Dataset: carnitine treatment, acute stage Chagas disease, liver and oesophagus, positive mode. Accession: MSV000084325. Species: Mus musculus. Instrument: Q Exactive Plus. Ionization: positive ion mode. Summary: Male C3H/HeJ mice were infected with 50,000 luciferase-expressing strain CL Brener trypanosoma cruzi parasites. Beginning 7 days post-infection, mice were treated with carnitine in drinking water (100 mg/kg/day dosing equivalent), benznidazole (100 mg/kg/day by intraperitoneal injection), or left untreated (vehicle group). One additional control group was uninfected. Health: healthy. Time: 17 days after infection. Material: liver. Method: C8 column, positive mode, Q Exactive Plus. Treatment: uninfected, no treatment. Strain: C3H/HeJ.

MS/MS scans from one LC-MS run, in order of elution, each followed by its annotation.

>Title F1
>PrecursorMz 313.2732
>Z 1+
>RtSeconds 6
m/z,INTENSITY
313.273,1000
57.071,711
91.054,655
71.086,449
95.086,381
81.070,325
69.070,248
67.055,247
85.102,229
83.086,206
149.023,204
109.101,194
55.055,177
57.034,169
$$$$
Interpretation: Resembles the [M+H-H2O]+ spectrum of MG 22:0 (m/z 397.3676); the precursor differs by -C6H12. Ion formula C19H37O3+. Treat the relationship as a lead only.
Peak formulas, by exact mass: 55.055 = C4H7+; 57.034 = C3H5O+; 57.071 = C4H9+; 67.055 = C5H7+; 69.070 = C5H9+; 71.086 = C5H11+; 81.070 = C6H9+; 83.086 = C6H11+; 85.102 = C6H13+; 91.054 = C7H7+; 95.086 = C7H11+; 109.101 = C8H13+; 313.273 = C19H37O3+ (precursor)

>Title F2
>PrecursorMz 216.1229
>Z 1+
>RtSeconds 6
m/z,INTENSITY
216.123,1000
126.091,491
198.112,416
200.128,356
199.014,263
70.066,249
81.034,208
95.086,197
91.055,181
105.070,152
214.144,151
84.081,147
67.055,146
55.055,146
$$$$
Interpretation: Tentative composition C10H18NO4+. Estimated probability 0.70.
Peak formulas, by exact mass: 55.055 = C4H7+ (loss of C6H11NO4); 67.055 = C5H7+ (loss of C5H11NO4); 70.066 = C4H8N+ (loss of C6H10O4); 81.034 = C5H5O+ (loss of C5H13NO3); 84.081 = C5H10N+ (loss of C5H8O4); 91.055 = C7H7+ (loss of C3H11NO4); 95.086 = C7H11+ (loss of C3H7NO4); 105.070 = C8H9+ (loss of C2H9NO4); 126.091 = C7H12NO+ (loss of C3H6O3); 198.112 = C10H16NO3+ (loss of H2O); 216.123 = C10H18NO4+ (precursor)

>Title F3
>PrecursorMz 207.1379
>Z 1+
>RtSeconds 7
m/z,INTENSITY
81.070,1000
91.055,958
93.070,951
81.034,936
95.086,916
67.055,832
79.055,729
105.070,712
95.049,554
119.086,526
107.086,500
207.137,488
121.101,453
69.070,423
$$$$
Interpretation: Level 4: C13H19O2+.
Peak formulas, by exact mass: 67.055 = C5H7+ (loss of C8H12O2); 69.070 = C5H9+ (loss of C8H10O2); 79.055 = C6H7+ (loss of C7H12O2); 81.034 = C5H5O+ (loss of C8H14O); 81.070 = C6H9+ (loss of C7H10O2); 91.055 = C7H7+ (loss of C6H12O2); 93.070 = C7H9+ (loss of C6H10O2); 95.049 = C6H7O+ (loss of C7H12O); 95.086 = C7H11+ (loss of C6H8O2); 105.070 = C8H9+ (loss of C5H10O2); 107.086 = C8H11+ (loss of C5H8O2); 119.086 = C9H11+ (loss of C4H8O2); 121.101 = C9H13+ (loss of C4H6O2); 207.137 = C13H19O2+ (precursor)

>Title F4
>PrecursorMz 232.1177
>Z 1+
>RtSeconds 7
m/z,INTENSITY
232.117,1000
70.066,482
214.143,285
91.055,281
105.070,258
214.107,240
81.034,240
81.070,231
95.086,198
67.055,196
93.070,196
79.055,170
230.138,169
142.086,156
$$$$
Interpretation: Ion formula C10H18NO5+; adduct and structure open. This ion alone may not settle the call. Estimated probability 0.91.
Peak formulas, by exact mass: 67.055 = C5H7+ (loss of C5H11NO5); 70.066 = C4H8N+ (loss of C6H10O5); 79.055 = C6H7+ (loss of C4H11NO5); 81.034 = C5H5O+ (loss of C5H13NO4); 81.070 = C6H9+ (loss of C4H9NO5); 91.055 = C7H7+ (loss of C3H11NO5); 93.070 = C7H9+ (loss of C3H9NO5); 95.086 = C7H11+ (loss of C3H7NO5); 105.070 = C8H9+ (loss of C2H9NO5); 142.086 = C7H12NO2+ (loss of C3H6O3); 214.107 = C10H16NO4+ (loss of H2O); 232.117 = C10H18NO5+ (precursor)

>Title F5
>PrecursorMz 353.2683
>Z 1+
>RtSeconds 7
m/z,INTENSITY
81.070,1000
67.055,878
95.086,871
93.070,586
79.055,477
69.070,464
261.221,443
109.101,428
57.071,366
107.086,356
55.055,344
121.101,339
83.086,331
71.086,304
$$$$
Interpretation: Lipid MG 18:3 (C21H36O4, [M+H]+); chains and positions are not fixed. Estimated probability 0.92.
Peak formulas, by exact mass: 55.055 = C4H7+; 57.071 = C4H9+; 67.055 = C5H7+; 69.070 = C5H9+; 71.086 = C5H11+; 79.055 = C6H7+; 81.070 = C6H9+; 83.086 = C6H11+; 93.070 = C7H9+; 95.086 = C7H11+; 107.086 = C8H11+; 109.101 = C8H13+; 121.101 = C9H13+; 261.221 = C18H29O+ (loss of C3H8O3)

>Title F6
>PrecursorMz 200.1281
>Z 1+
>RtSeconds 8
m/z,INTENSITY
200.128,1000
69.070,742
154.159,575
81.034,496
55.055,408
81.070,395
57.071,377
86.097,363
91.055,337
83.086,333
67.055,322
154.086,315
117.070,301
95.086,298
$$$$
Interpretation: Ion formula C10H18NO3+; adduct and structure open. Estimated probability 0.91.
Peak formulas, by exact mass: 55.055 = C4H7+ (loss of C6H11NO3); 57.071 = C4H9+ (loss of C6H9NO3); 67.055 = C5H7+ (loss of C5H11NO3); 69.070 = C5H9+ (loss of C5H9NO3); 81.034 = C5H5O+ (loss of C5H13NO2); 81.070 = C6H9+ (loss of C4H9NO3); 83.086 = C6H11+ (loss of C4H7NO3); 91.055 = C7H7+ (loss of C3H11NO3); 95.086 = C7H11+ (loss of C3H7NO3); 117.070 = C9H9+ (loss of CH9NO3); 154.086 = C8H12NO2+ (loss of C2H6O); 200.128 = C10H18NO3+ (precursor)

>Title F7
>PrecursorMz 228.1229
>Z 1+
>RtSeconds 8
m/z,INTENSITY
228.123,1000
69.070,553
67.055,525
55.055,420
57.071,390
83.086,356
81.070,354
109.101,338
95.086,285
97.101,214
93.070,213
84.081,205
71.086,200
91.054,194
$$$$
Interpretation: Ion formula C11H18NO4+; adduct and structure open. Estimated probability 0.92.
Peak formulas, by exact mass: 55.055 = C4H7+ (loss of C7H11NO4); 57.071 = C4H9+ (loss of C7H9NO4); 67.055 = C5H7+ (loss of C6H11NO4); 69.070 = C5H9+ (loss of C6H9NO4); 71.086 = C5H11+ (loss of C6H7NO4); 81.070 = C6H9+ (loss of C5H9NO4); 83.086 = C6H11+ (loss of C5H7NO4); 91.054 = C7H7+ (loss of C4H11NO4); 93.070 = C7H9+ (loss of C4H9NO4); 95.086 = C7H11+ (loss of C4H7NO4); 97.101 = C7H13+ (loss of C4H5NO4); 109.101 = C8H13+ (loss of C3H5NO4); 228.123 = C11H18NO4+ (precursor)

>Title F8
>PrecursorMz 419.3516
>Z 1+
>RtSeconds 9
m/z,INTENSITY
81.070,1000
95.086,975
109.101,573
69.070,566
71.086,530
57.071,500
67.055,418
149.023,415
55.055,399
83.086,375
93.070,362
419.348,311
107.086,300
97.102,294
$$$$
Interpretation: Likely formula C27H46O3 ([M+H]+, ion C27H47O3+). Estimated probability 0.96.
Ranked candidates for C27H46O3 [M+H]+: 0.12 7alpha,25-dihydroxycholesterol, CC(CCCC(C)(C)O)C1CCC2C3C(O)C=C4CC(O)CCC4(C)C3CCC12C; 0.11 cholestan-6-oxo-3,5-diol (LMST01010126), CC(C)CCCC(C)C1CCC2C3CC(=O)C4(O)CC(O)CCC4(C)C3CCC12C; 0.05 CC(C)CCCC(C)C1CCC2C3C=CC4(OO)CC(O)CCC4(C)C3CCC12C; 0.05 cholest-5-ene-3beta,7alpha,26-triol, CC(CO)CCCC(C)C1CCC2C3C(O)C=C4CC(O)CCC4(C)C3CCC12C; 0.05 CC(C)CCCC(C)C1CCC2C3C(O)C=C4CC(O)C(O)CC4(C)C3CCC12C; 0.62 none of these
Peak formulas, by exact mass: 55.055 = C4H7+; 57.071 = C4H9+; 67.055 = C5H7+; 69.070 = C5H9+; 71.086 = C5H11+; 81.070 = C6H9+; 83.086 = C6H11+; 93.070 = C7H9+; 95.086 = C7H11+; 97.102 = C7H13+; 107.086 = C8H11+; 109.101 = C8H13+

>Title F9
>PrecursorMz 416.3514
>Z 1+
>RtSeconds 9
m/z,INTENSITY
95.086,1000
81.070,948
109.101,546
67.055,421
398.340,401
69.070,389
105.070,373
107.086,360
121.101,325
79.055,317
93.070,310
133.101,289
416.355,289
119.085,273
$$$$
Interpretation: Ion formula C27H46NO2+; adduct and structure open. Estimated probability 1.00.
Peak formulas, by exact mass: 67.055 = C5H7+; 69.070 = C5H9+; 79.055 = C6H7+; 81.070 = C6H9+; 93.070 = C7H9+; 95.086 = C7H11+; 105.070 = C8H9+; 107.086 = C8H11+; 109.101 = C8H13+; 119.085 = C9H11+; 121.101 = C9H13+; 133.101 = C10H13+; 416.355 = C27H46NO2+ (precursor)

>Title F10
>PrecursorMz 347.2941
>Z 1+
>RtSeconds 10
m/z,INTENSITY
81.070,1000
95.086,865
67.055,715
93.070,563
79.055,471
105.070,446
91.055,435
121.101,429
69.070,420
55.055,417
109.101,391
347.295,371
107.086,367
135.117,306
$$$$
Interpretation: Ion formula C23H39O2+; adduct and structure open. Estimated probability 0.99.
Peak formulas, by exact mass: 55.055 = C4H7+; 67.055 = C5H7+; 69.070 = C5H9+; 79.055 = C6H7+; 81.070 = C6H9+; 91.055 = C7H7+; 93.070 = C7H9+; 95.086 = C7H11+; 105.070 = C8H9+; 107.086 = C8H11+; 109.101 = C8H13+; 121.101 = C9H13+; 135.117 = C10H15+; 347.295 = C23H39O2+ (precursor)

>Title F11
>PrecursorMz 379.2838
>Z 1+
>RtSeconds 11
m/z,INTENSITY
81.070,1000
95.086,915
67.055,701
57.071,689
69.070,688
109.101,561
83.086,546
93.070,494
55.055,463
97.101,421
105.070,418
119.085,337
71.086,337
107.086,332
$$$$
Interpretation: Ion formula C23H39O4+; adduct and structure open. Estimated probability 1.00.
Peak formulas, by exact mass: 55.055 = C4H7+; 57.071 = C4H9+; 67.055 = C5H7+; 69.070 = C5H9+; 71.086 = C5H11+; 81.070 = C6H9+; 83.086 = C6H11+; 93.070 = C7H9+; 95.086 = C7H11+; 97.101 = C7H13+; 105.070 = C8H9+; 107.086 = C8H11+; 109.101 = C8H13+; 119.085 = C9H11+

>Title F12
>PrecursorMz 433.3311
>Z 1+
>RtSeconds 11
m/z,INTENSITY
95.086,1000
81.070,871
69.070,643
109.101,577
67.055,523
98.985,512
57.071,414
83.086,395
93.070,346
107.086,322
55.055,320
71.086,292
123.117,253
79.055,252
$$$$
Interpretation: Ion formula C27H45O4+; adduct and structure open. Estimated probability 1.00.
Peak formulas, by exact mass: 55.055 = C4H7+; 57.071 = C4H9+; 67.055 = C5H7+; 69.070 = C5H9+; 71.086 = C5H11+; 79.055 = C6H7+; 81.070 = C6H9+; 83.086 = C6H11+; 93.070 = C7H9+; 95.086 = C7H11+; 107.086 = C8H11+; 109.101 = C8H13+; 123.117 = C9H15+
